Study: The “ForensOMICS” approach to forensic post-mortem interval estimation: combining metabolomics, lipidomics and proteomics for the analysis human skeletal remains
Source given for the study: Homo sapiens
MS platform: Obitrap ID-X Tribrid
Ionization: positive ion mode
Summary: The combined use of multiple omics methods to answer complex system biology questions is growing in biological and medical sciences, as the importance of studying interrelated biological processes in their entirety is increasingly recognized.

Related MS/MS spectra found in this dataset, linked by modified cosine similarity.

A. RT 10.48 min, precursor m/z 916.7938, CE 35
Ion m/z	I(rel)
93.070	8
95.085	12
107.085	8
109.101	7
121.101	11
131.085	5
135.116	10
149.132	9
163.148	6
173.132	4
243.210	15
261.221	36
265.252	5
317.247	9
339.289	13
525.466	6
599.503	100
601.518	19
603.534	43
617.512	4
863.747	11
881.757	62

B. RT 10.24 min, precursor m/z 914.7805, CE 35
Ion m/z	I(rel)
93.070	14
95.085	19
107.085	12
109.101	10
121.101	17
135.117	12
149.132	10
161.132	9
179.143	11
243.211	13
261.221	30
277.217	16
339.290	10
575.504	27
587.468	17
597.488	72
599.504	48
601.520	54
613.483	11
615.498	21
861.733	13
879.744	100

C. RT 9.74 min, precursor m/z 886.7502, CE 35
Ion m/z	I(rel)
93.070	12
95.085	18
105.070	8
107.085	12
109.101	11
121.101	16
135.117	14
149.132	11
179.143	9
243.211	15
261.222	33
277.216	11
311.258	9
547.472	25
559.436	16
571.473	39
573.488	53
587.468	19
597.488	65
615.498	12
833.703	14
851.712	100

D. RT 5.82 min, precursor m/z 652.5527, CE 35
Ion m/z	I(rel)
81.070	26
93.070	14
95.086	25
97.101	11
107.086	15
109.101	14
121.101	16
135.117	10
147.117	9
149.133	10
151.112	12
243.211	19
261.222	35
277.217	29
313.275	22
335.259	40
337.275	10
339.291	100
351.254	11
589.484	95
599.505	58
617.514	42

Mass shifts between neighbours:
B - C: 28.030 (+C2H4)
A - B: 2.013 (+H2)
B - D: 262.228 (+C18H30O)

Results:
B: Ion C57H104NO7+, likely [M+NH4]+ of C57H100O7; structure open. Likely class: Glycerolipids. Confidence 0.96.
C: Ion C55H100NO7+, likely [M+NH4]+ of C55H96O7; structure open.
A: C57H102O7, [M+NH4]+: TG 54:4;O or an isomer (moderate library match). Belongs to triacylglycerol.
D: Composition C39H74NO6+; not identified further.
